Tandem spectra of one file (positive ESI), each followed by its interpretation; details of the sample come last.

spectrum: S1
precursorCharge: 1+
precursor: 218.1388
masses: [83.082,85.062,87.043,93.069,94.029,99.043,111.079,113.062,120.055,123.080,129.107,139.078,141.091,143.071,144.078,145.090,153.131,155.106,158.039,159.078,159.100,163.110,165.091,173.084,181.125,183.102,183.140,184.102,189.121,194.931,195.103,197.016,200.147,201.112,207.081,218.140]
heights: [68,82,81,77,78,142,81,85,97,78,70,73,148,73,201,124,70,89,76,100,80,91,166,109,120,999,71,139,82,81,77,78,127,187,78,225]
annotation: [null,null,"C4H7O2+","C7H9+",null,"C5H7O2+",null,null,null,"C8H11O+",null,null,"C8H13O2+","C7H11O3+",null,null,null,"C9H15O2+",null,null,null,null,"C10H13O2+",null,null,"C10H15O3+",null,null,null,null,null,null,null,"C10H17O4+",null,"precursor"]
Annotation: The ion is C10H20NO4+. Confidence 0.98. RT 2.1 min.

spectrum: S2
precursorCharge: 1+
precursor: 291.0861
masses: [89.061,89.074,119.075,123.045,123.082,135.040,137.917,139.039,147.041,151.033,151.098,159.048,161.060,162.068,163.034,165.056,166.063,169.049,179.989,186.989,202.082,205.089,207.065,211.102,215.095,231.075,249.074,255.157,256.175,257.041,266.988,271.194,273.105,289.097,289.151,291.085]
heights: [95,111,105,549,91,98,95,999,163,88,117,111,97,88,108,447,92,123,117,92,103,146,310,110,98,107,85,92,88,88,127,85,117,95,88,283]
annotation: [null,null,null,"C7H7O2+",null,null,null,"C7H7O3+",null,null,null,null,"C10H9O2+",null,null,"C9H9O3+",null,"C8H9O4+",null,null,null,null,"C11H11O4+",null,null,null,"C13H13O5+",null,null,null,null,null,null,null,null,"precursor"]
Annotation: The ion is C15H15O6+. Likely class: Flavonoids. Confidence 1.00. RT 2.3 min.
Ranked candidates for C15H14O6 [M+H]+: epicatechin, Oc1cc(O)c2c(c1)OC(c1ccc(O)c(O)c1)C(O)C2: 0.32; 3`,4,4`,5,7-Pentahydroxyflavan, Oc1cc(O)c2c(c1)OC(c1ccc(O)c(O)c1)CC2O: 0.05; 2-(2,3-dihydroxyphenyl)-3,4-dihydro-2H-chromene-3,5,7-triol, Oc1cc(O)c2c(c1)OC(c1cccc(O)c1O)C(O)C2: 0.04; not listed: 0.59

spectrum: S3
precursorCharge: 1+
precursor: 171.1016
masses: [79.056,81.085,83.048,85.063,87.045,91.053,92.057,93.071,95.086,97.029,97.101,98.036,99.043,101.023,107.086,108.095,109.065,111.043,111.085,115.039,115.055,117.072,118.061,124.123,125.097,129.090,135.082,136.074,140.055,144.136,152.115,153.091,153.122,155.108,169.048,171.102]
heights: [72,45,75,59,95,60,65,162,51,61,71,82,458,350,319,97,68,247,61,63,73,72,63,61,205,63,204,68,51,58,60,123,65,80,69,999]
annotation: [null,null,"C5H7O+",null,"C4H7O2+","C7H7+",null,"C7H9+","C7H11+","C5H5O2+","C7H13+",null,"C5H7O2+","C4H5O3+","C8H11+",null,"C7H9O+","C6H7O2+",null,"C5H7O3+",null,null,null,null,"C8H13O+","C7H13O2+",null,null,null,null,null,"C9H13O2+",null,null,null,"precursor"]
Annotation: C9H15O3+; most likely C9H14O3 as [M+H]+. No structure assigned. Confidence 0.91. RT 4.2 min.

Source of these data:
Source given for the study: environmental samples
MS platform: maXis
Study design: MS/MS data were collected from surfaces inside houses along a gradient of urbanization in the Amazon. Samples are from walls and floors in kitchens, bedrooms and living rooms of villages.
Run details: setting: houses along an urbanization gradient, Amazon; material: house surface swab
Study: Amazon urbanization - housing analysis
Keywords: urbanization, housing, Amazon, environment
